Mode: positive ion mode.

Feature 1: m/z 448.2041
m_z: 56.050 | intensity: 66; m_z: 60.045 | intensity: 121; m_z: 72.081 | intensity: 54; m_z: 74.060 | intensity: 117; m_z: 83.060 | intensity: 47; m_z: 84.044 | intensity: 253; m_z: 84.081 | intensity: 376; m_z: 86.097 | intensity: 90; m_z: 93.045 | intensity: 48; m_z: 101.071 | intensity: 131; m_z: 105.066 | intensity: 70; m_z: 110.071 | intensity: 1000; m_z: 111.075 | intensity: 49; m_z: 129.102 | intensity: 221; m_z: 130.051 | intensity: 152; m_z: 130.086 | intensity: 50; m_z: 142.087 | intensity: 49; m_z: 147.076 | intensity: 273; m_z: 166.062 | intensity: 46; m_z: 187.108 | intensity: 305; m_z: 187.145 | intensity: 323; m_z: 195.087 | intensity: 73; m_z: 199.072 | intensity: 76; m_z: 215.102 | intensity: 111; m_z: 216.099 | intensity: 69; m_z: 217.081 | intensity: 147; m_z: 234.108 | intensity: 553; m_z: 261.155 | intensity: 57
Ion C17H30N5O9+, likely [M+H]+ of C17H29N5O9; structure open. Class: Polypeptides. Confidence 0.97. RT 2.4 min. Energy setting: 32.
Peak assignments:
234.108 = C8H16N3O5+
217.081 = C8H13N2O5+
199.072 = C8H11N2O4+
187.145 = C9H19N2O2+
187.108 = C8H15N2O3+
166.062 = C7H8N3O2+
147.076 = C5H11N2O3+
142.087 = C7H12NO2+
130.086 = C6H12NO2+
130.051 = C5H8NO3+
129.102 = C6H13N2O+
110.071 = C5H8N3+
105.066 = C3H9N2O2+
101.071 = C4H9N2O+
93.045 = C5H5N2+
86.097 = C5H12N+
84.081 = C5H10N+
84.044 = C4H6NO+
83.060 = C4H7N2+
74.060 = C3H8NO+
72.081 = C4H10N+
60.045 = C2H6NO+
56.050 = C3H6N+
Ranked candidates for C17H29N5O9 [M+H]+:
CC(C)C(NC(=O)C(N)CC(=O)O)C(=O)NC(CO)C(=O)NC(CCC(N)=O)C(=O)O (in silico) 0.15
other 0.85

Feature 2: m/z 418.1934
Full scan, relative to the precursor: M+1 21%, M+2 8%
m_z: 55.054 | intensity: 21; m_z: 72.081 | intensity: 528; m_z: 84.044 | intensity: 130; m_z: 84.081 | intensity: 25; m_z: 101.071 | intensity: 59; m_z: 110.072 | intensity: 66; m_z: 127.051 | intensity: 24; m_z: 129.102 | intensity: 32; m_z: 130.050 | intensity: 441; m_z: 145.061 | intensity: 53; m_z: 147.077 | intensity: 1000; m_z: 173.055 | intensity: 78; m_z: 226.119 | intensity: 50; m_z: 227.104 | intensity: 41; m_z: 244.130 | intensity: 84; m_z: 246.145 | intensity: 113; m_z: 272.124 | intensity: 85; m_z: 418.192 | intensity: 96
Ion C16H28N5O8+, likely [M+H]+ of C16H27N5O8; structure open. Confidence 1.00. RT 2.4 min. Energy setting: 32.
Peak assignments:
418.192 = C16H28N5O8+ (precursor)
272.124 = C11H18N3O5+
246.145 = C10H20N3O4+
244.130 = C10H18N3O4+
226.119 = C10H16N3O3+
147.077 = C5H11N2O3+
145.061 = C5H9N2O3+
130.050 = C5H8NO3+
110.072 = C5H8N3+
101.071 = C4H9N2O+
84.044 = C4H6NO+
72.081 = C4H10N+
Ranked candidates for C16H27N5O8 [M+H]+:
CC(C)C(NC(=O)CNC(=O)C(N)CC(=O)O)C(=O)NC(CCC(N)=O)C(=O)O (in silico) 0.07
CC(C)C(NC(=O)C(CC(=O)O)NC(=O)CN)C(=O)NC(CCC(N)=O)C(=O)O (in silico) 0.06
other 0.87

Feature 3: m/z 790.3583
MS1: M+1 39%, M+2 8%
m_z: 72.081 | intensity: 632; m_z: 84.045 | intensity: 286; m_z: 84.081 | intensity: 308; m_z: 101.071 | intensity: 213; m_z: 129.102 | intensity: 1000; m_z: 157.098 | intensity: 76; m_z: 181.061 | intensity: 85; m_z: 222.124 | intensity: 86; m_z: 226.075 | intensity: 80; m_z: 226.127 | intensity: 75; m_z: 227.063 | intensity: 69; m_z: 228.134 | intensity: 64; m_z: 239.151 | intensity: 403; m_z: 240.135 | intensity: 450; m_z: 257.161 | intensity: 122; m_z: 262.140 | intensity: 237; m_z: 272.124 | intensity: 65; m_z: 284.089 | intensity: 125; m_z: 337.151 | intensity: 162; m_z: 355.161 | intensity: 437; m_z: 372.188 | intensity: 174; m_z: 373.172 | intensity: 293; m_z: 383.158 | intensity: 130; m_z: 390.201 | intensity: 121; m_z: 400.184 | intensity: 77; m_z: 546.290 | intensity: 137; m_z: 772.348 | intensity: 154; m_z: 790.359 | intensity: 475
Ion C31H52N9O15+, likely [M+H]+ of C31H51N9O15; structure open. Confidence 0.94. RT 2.4 min. Energy setting: 32.
Peak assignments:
790.359 = C31H52N9O15+ (precursor)
772.348 = C31H50N9O14+ loss of H2O
390.201 = C16H24N9O3+
383.158 = C17H19N8O3+
272.124 = C11H18N3O5+
262.140 = C10H20N3O5+
257.161 = C11H21N4O3+
240.135 = C11H18N3O3+
239.151 = C11H19N4O2+
228.134 = C10H18N3O3+
227.063 = C4H11N4O7+
222.124 = C11H16N3O2+
181.061 = C8H9N2O3+
157.098 = C7H13N2O2+
129.102 = C6H13N2O+
101.071 = C4H9N2O+
84.081 = C5H10N+
84.045 = C4H6NO+
72.081 = C4H10N+

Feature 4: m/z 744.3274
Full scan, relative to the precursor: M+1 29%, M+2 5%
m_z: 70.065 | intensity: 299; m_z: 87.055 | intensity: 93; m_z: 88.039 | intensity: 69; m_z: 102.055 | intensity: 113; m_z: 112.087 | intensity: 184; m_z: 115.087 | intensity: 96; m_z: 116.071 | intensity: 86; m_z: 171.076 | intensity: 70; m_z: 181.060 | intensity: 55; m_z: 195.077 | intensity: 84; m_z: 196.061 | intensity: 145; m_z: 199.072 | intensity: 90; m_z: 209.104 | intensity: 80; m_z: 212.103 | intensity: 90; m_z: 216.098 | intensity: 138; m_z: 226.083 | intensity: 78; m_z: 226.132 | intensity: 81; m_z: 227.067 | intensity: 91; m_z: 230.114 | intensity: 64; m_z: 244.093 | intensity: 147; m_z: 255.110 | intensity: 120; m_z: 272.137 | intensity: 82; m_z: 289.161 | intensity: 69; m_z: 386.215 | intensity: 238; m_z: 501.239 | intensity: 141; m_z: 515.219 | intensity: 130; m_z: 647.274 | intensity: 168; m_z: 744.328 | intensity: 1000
Ion C28H46N11O13+, likely [M+H]+ of C28H45N11O13; structure open. Class: Polypeptides. Confidence 0.99. RT 2.4 min. Energy setting: 32.
Peak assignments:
744.328 = C28H46N11O13+ (precursor)
647.274 = C23H39N10O12+ loss of C5H7NO
515.219 = C18H35N4O13+
501.239 = C14H33N10O10+
272.137 = C11H14N9+
244.093 = C9H14N3O5+
226.132 = C11H18N2O3+•
226.083 = C9H12N3O4+
216.098 = C8H14N3O4+
212.103 = C9H14N3O3+
209.104 = C9H13N4O2+
199.072 = C8H11N2O4+
196.061 = C9H10NO4+
195.077 = C9H11N2O3+
181.060 = C8H9N2O3+
171.076 = C7H11N2O3+
116.071 = C5H10NO2+
115.087 = C5H11N2O+
112.087 = C5H10N3+
102.055 = C4H8NO2+
88.039 = C3H6NO2+
87.055 = C3H7N2O+
70.065 = C4H8N+
Ranked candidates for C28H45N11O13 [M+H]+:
N=C(N)NCCCC(NC(=O)C(CC(=O)O)NC(=O)C(CCC(=O)O)NC(=O)C(N)CC(N)=O)C(=O)NC(CC(N)=O)C(=O)N1CCCC1C(=O)O (in silico) 0.13
other 0.87

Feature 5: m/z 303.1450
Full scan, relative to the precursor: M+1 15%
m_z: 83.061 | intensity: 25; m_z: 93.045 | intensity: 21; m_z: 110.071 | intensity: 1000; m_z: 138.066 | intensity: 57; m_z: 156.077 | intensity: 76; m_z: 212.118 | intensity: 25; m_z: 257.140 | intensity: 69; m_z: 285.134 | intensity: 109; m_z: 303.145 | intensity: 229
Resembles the [M+H]+ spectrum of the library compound (O=C(Cc1ccccc1)NC(Cc1cnc[nH]1)C(=O)O, m/z 274.1186); the precursor differs by +CH3N. Formula C15H18N4O3, [M+H]+. Treat the relationship as a lead only. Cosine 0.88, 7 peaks. RT 2.5 min. Energy setting: 32.
Peak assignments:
303.145 = C15H19N4O3+ (precursor)
285.134 = C15H17N4O2+ loss of H2O
257.140 = C14H17N4O+ loss of CH2O2
156.077 = C6H10N3O2+
110.071 = C5H8N3+
93.045 = C5H5N2+
83.061 = C4H7N2+

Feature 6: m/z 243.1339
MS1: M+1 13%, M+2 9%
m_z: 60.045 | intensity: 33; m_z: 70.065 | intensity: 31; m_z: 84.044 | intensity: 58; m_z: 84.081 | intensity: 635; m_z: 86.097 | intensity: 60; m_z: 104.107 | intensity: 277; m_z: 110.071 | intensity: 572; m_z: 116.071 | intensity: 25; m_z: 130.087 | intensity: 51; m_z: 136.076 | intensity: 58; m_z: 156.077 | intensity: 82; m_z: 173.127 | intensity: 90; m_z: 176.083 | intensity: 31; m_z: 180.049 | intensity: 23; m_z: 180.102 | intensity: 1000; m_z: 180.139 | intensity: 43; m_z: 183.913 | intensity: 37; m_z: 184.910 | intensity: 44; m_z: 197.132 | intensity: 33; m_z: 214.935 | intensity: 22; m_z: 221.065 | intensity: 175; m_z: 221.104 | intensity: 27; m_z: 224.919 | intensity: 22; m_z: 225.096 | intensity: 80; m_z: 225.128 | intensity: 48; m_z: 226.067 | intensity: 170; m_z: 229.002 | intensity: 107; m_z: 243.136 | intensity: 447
Ion C11H19N2O4+, likely [M+H]+ of C11H18N2O4; structure open. Class: Carboxylic acids and derivatives. Confidence 0.93. RT 2.5 min. Energy setting: 32.
Peak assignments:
243.136 = C11H19N2O4+ (precursor)
180.102 = C10H14NO2+ loss of CH5NO2
136.076 = C8H10NO+
130.087 = C6H12NO2+
104.107 = C5H14NO+
86.097 = C5H12N+
84.081 = C5H10N+
84.044 = C4H6NO+

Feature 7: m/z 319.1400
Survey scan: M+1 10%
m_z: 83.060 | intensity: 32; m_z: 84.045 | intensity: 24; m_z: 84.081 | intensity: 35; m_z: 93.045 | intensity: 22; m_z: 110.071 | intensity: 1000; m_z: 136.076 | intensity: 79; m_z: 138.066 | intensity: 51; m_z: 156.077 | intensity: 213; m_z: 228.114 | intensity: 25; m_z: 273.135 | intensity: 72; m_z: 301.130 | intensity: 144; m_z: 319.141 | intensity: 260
Composition C15H19N4O4+; not identified further. Confidence 1.00. RT 2.5 min. Energy setting: 32.
Peak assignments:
319.141 = C15H19N4O4+ (precursor)
301.130 = C15H17N4O3+ loss of H2O
273.135 = C14H17N4O2+ loss of CH2O2
156.077 = C6H10N3O2+
138.066 = C6H8N3O+
136.076 = C8H10NO+
110.071 = C5H8N3+

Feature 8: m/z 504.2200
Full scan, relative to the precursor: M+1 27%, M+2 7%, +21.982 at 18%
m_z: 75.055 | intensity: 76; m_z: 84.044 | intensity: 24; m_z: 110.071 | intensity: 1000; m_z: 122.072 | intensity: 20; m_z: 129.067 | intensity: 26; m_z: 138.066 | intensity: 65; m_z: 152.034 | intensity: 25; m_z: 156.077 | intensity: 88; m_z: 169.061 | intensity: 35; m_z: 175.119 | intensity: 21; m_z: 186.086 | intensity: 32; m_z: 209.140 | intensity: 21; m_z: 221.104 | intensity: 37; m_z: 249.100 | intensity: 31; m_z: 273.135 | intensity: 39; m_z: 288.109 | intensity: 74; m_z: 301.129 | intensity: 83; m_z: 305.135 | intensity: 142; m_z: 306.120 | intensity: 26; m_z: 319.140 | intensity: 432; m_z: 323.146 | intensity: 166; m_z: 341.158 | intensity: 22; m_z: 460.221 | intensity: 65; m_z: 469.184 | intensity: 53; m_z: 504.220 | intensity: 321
Ion C22H30N7O7+, likely [M+H]+ of C22H29N7O7; structure open. Class: Polypeptides. Confidence 1.00. RT 2.5 min. Energy setting: 32.
Peak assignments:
504.220 = C22H30N7O7+ (precursor)
469.184 = C22H25N6O6+ loss of H2O + NH3
323.146 = C13H19N6O4+
319.140 = C15H19N4O4+
156.077 = C6H10N3O2+
138.066 = C6H8N3O+
110.071 = C5H8N3+
75.055 = C2H7N2O+
Ranked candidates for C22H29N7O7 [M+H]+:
NCC(=O)NC(CCC(N)=O)C(=O)NC(Cc1cnc[nH]1)C(=O)NC(Cc1ccc(O)cc1)C(=O)O (in silico) 0.19
other 0.81

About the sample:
Organism or sample type: Homo sapiens
Instrument: Thermo Q Exactive HF-X Orbitrap
Preparation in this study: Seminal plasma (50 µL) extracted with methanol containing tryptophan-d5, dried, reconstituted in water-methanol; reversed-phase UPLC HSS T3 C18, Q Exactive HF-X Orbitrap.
Run details: material: seminal plasma; birth outcome: Not-live birth; clinical group: low semen quality; chromatography: Reversed phase; Acquity UPLC HSS T3 C18 (100 x 2.1mm, 1.8um); seminal quality: LSQ
Project: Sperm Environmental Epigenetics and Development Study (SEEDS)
